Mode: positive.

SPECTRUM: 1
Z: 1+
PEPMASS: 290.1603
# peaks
<290.159, 34> C13H24NO6+ (precursor); <231.086, 4> C10H15O6+ loss of C3H9N
<213.075, 29> C10H13O5+ loss of C3H11NO; <156.010, 9>
<153.056, 5>; <145.105, 6>
<145.076, 4>; <144.101, 23> C7H14NO2+ loss of C6H10O4
<132.967, 6>; <129.055, 15> C6H9O3+ loss of C7H15NO3
<126.059, 5>; <114.065, 14>
<113.060, 8> C6H9O2+ loss of C7H15NO4; <111.044, 68> C6H7O2+ loss of C7H17NO4
<107.086, 7> C8H11+ loss of C5H13NO6; <107.051, 7>
<101.061, 21>; <85.028, 100> C4H5O2+
<83.048, 10> C5H7O+
Call: Lipid: CAR 6:1;O2 (C13H23NO6, [M+H]+). Retention 38 s.

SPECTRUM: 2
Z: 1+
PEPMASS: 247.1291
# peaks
<230.102, 10> C10H16NO5+ loss of NH3; <219.122, 12>
<189.113, 6> C9H17O4+ loss of CH2N2O; <185.099, 13>
<184.097, 86> C9H14NO3+ loss of CH5NO2; <174.102, 10>
<168.065, 14> C8H10NO3+ loss of C2H9NO2; <156.102, 27> C8H14NO2+ loss of C2H5NO3
<156.079, 6>; <144.079, 6>
<132.065, 66> C5H10NO3+ loss of C5H9NO2; <130.052, 20> C8H6N2+•
<126.056, 15> C6H8NO2+ loss of C4H11NO3; <120.081, 10> C8H10N+ loss of C2H9NO5
<118.087, 14> C5H12NO2+ loss of C5H7NO3; <114.054, 8> C5H8NO2+ loss of C5H11NO3
<108.045, 16>; <86.096, 16> C5H12N+ loss of C5H7NO5
<86.058, 13>; <85.045, 7>
<84.045, 100> C4H6NO+ loss of C6H13NO4; <72.081, 40> C4H10N+ loss of C6H9NO5
Call: C10H19N2O5+; most likely C10H18N2O5 as [M+H]+. No structure assigned. Class: Carboxylic acids and derivatives. Confidence 0.91. Retention 30 s.
Structure candidates for C10H18N2O5 [M+H]+, most likely first: gamma-glutamylvaline, CC(C)C(NC(=O)CCC(N)C(=O)O)C(=O)O (55%); 2-amino-5-[[(1S)-1-carboxybutyl]amino]-5-oxopentanoic acid, CCCC(NC(=O)CCC(N)C(=O)O)C(=O)O (4%); H-glu-val-oh, CC(C)C(NC(=O)C(N)CCC(=O)O)C(=O)O (3%); other (38%)

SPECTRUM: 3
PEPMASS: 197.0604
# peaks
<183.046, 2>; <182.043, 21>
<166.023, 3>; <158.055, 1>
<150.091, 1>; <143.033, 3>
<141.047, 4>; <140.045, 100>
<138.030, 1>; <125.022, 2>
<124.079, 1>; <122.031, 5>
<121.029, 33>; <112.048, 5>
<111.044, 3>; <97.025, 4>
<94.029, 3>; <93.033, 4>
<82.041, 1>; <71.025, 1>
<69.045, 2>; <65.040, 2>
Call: Unassigned. Retention 53 s.

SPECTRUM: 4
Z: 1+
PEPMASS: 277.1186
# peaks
<277.119, 23> C14H17N2O4+ (precursor); <232.115, 12>
<231.113, 76> C13H15N2O2+ loss of CH2O2; <196.060, 2>
<195.116, 4>; <190.016, 3>
<186.109, 8>; <185.107, 70> C12H13N2+ loss of C2H4O4
<169.087, 3>; <168.081, 32> C12H10N+ loss of C2H7NO4
<142.063, 3>; <133.070, 3>
<132.066, 43> C5H10NO3+ loss of C9H7NO; <131.048, 6>
<121.082, 6>; <121.029, 6> C7H5O2+ loss of C7H12N2O2
<120.081, 100> C8H10N+ loss of C6H7NO4; <118.065, 5> C8H8N+ loss of C6H9NO4
<110.068, 3>; <103.055, 15> C8H7+ loss of C6H10N2O4
<91.053, 3>; <86.060, 13> C4H8NO+ loss of C10H9NO3
Call: C14H17N2O4+; most likely C14H16N2O4 as [M+H]+. No structure assigned. Confidence 0.92. Retention 55 s.
Structure candidates for C14H16N2O4 [M+H]+, most likely first: N#CCCC(NC(Cc1ccccc1)C(=O)O)C(=O)O (in silico) (16%); other (84%)

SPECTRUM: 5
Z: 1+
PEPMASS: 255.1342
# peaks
<176.107, 5> C11H14NO+ loss of CH5NO3; <175.123, 28> C11H15N2+ loss of CH4O4
<163.123, 6> C10H15N2+ loss of C2H4O4; <160.099, 3>
<159.100, 3>; <158.097, 12> C11H12N+ loss of CH7NO4
<149.116, 11>; <148.112, 100> C10H14N+ loss of C2H5NO4
<148.075, 3>; <147.101, 4>
<146.097, 7>; <143.073, 5>
<134.095, 6>; <133.088, 12> C9H11N+•
<132.080, 6> C9H10N+ loss of C3H9NO4; <131.084, 3>
<122.060, 4>; <120.081, 12> C8H10N+ loss of C4H9NO4
<118.065, 3>; <96.081, 4>
<94.065, 8> C6H8N+ loss of C6H11NO4; <84.081, 10> C5H10N+ loss of C7H9NO4
Call: C12H19N2O4+; most likely C12H18N2O4 as [M+H]+. No structure assigned. Confidence 0.91. Retention 52 s.
Structure candidates for C12H18N2O4 [M+H]+, most likely first: pyrraline, NC(CCCCn1c(C=O)ccc1CO)C(=O)O (30%); other (70%)

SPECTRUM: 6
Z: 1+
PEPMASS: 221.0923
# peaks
<204.068, 3>; <186.053, 2>
<176.092, 3>; <175.086, 26> C10H11N2O+ loss of CH2O2
<162.022, 2>; <159.064, 6>
<158.060, 100> C10H8NO+ loss of CH5NO2; <157.076, 31> C10H9N2+ loss of CH2O2 + H2O
<156.068, 2>; <147.092, 2>
<146.084, 5>; <145.077, 2>
<140.048, 2>; <133.048, 4>
<132.044, 86> C8H6NO+ loss of C3H7NO2; <131.068, 8>
<130.065, 84> C9H8N+ loss of C2H5NO3; <130.037, 2>
<104.051, 3>; <103.039, 2>
<100.076, 5> C5H10NO+ loss of C6H3NO2; <95.060, 4> C5H7N2+ loss of C6H6O3
Call: C11H13N2O3+; most likely C11H12N2O3 as [M+H]+. No structure assigned. Class: Indoles and derivatives. Confidence 0.98. Retention 37 s.
Structure candidates for C11H12N2O3 [M+H]+, most likely first: Oxindolylalanine, NC(CC1C(=O)Nc2ccccc21)C(=O)O (39%); 2-amino-3-(3-hydroxyindol-3-yl)propanoic acid, NC(CC1(O)C=Nc2ccccc21)C(=O)O (5%); 2-(3-amino-2-oxo-3,4-dihydro-1H-quinolin-4-yl)acetic acid, NC1C(=O)Nc2ccccc2C1CC(=O)O (4%); NC1CC2(O)C(O)c3ccccc3N2C1=O (in silico) (3%); other (49%)

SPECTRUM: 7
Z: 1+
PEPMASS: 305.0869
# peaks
<159.028, 1>; <141.018, 21> C6H5O4+ loss of C6H12O5
<130.058, 6>; <129.054, 100> C6H9O3+ loss of C6H8O6
<123.008, 3>; <113.024, 5> C5H5O3+ loss of C7H12O6
<111.044, 3>; <101.060, 9> C5H9O2+
<101.023, 1>; <97.028, 1>
<95.013, 11> C5H3O2+; <85.029, 5> C4H5O2+
<83.049, 2>
Call: The ion is C12H17O9+. Class: Organooxygen compounds. Confidence 0.99. Retention 44 s.

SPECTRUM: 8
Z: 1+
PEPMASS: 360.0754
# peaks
<205.095, 2>; <196.037, 2>
<188.070, 34> C11H10NO2+ loss of C3H8O6S; <186.041, 3>
<185.046, 10>; <184.043, 100> C8H10NO2S+ loss of C6H8O6
<182.083, 2>; <168.064, 3>
<166.032, 14> C8H8NOS+ loss of C6H10O7; <159.091, 2>
<152.069, 2>; <151.066, 7>
<146.060, 14> C9H8NO+; <144.027, 3>
<143.037, 6>; <142.032, 75> C6H8NOS+
<141.019, 7>; <140.017, 15> C6H6NOS+
<113.025, 3>; <109.052, 18> C6H7NO+•
<109.034, 3>; <108.043, 7>
Call: C14H18NO8S+; most likely C14H17NO8S as [M+H]+. No structure assigned. Class: Organooxygen compounds. Confidence 0.96. Retention 65 s.

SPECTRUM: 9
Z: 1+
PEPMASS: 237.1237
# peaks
<176.108, 8>; <175.123, 21> C11H15N2+ loss of CH2O3
<163.124, 3>; <160.100, 4>
<158.097, 19> C11H12N+ loss of CH5NO3; <149.116, 13>
<148.112, 100> C10H14N+ loss of C2H3NO3; <148.076, 3>
<147.093, 3>; <146.096, 10> C10H12N+ loss of C2H5NO3
<143.072, 10>; <134.095, 3>
<133.088, 15>; <132.082, 9>
<131.085, 7> C10H11+ loss of C2H6N2O3; <120.081, 9> C8H10N+ loss of C4H7NO3
<118.064, 3>; <107.073, 4>
<96.081, 5> C6H10N+ loss of C6H7NO3; <94.066, 11> C6H8N+ loss of C6H9NO3
<84.079, 13>; <82.067, 4>
Call: The ion is C12H17N2O3+. Confidence 0.99. Retention 51 s.

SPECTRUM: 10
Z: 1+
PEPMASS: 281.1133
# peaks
<262.036, 7>; <183.086, 11>
<182.081, 100> C9H12NO3+ loss of C4H5NO2; <167.062, 10>
<165.088, 7>; <164.070, 9> C9H10NO2+ loss of C4H7NO3
<152.071, 16> C8H10NO2+ loss of C5H7NO3; <147.080, 12> C10H11O+ loss of C3H6N2O4
<140.070, 38> C7H10NO2+ loss of C6H7NO3; <137.060, 7> C8H9O2+ loss of C5H8N2O3
<133.069, 6>; <132.066, 25> C5H10NO3+ loss of C8H7NO2
<131.056, 7>; <130.050, 74> C5H8NO3+ loss of C8H9NO2
<125.045, 6> C3H9O5+ loss of C10H8N2; <123.080, 39> C8H11O+ loss of C5H6N2O4
<120.080, 85> C8H10N+ loss of C5H7NO5; <109.048, 8>
<108.045, 73> C6H6NO+ loss of C7H11NO4; <107.049, 64> C7H7O+ loss of C6H10N2O4
<100.076, 13> C5H10NO+ loss of C8H7NO4; <84.044, 34> C4H6NO+ loss of C9H11NO4
Call: C13H17N2O5+; most likely C13H16N2O5 as [M+H]+. No structure assigned. Confidence 0.92. Retention 42 s.
Structure candidates for C13H16N2O5 [M+H]+, most likely first: 3-hydroxyphenylacetoylglutamine, NC(=O)CCC(NC(=O)Cc1cccc(O)c1)C(=O)O (6%); NC(=O)CCC(NC(=O)Cc1ccc(O)cc1)C(=O)O (in silico) (5%); other (89%)

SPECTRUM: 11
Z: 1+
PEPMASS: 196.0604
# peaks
<178.089, 2>; <177.105, 2>
<150.090, 6>; <137.105, 2>
<137.059, 2>; <135.089, 5>
<133.071, 2>; <123.068, 3>
<122.087, 3>; <122.032, 8>
<121.075, 6>; <121.029, 100> C7H5O2+ loss of C2H5NO2
<120.085, 4>; <120.044, 67> C7H6NO+ loss of C2H4O3
<110.061, 3>; <109.063, 2>
<108.045, 3>; <107.049, 2>
<93.035, 5>; <92.050, 21> C6H6N+ loss of C3H4O4
<71.013, 2>; <65.039, 5> C5H5+ loss of C4H5NO4
Call: C9H10NO4+; most likely C9H9NO4 as [M+H]+. No structure assigned. Class: Benzene and substituted derivatives. Confidence 0.97. Retention 47 s.
Structure candidates for C9H9NO4 [M+H]+, most likely first: Salicyluric acid, O=C(O)CNC(=O)c1ccccc1O (9%); 4-Hydroxyhippuric acid, O=C(O)CNC(=O)c1ccc(O)cc1 (5%); m-Hydroxyhippuric acid, O=C(O)CNC(=O)c1cccc(O)c1 (4%); other (82%)

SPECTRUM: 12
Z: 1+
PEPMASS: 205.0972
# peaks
<188.070, 15> C11H10NO2+ loss of NH3; <171.064, 2>
<170.060, 17> C11H8NO+ loss of H2O + NH3; <160.095, 2>
<160.075, 2>; <159.092, 17> C10H11N2+ tryptophan immonium
<155.060, 3>; <147.063, 8>
<146.060, 98> C9H8NO+ loss of C2H5NO; <145.083, 4>
<144.080, 41> C10H10N+ loss of CH3NO2; <143.073, 41> C10H9N+•
<142.065, 21> C10H8N+ loss of CH5NO2; <133.083, 2>
<132.081, 28> C9H10N+ loss of C2H3NO2; <130.065, 15> C9H8N+ indolylmethyl (quinolinium)
<119.069, 7>; <118.065, 100> C8H8N+ loss of C3H5NO2
<117.058, 12>; <116.057, 3>
<115.054, 18> C9H7+ loss of C2H6N2O2; <91.054, 6> C7H7+ loss of C4H6N2O2
Call: [M+H]+ of Tryptophan (C11H12N2O2); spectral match. NC(Cc1c[nH]c2ccccc12)C(=O)O. Retention 59 s.

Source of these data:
Species: Homo sapiens
MS platform: maXis
Treatment: before probiotic supplement
Clinical group: pregnant
Material: urine
Method: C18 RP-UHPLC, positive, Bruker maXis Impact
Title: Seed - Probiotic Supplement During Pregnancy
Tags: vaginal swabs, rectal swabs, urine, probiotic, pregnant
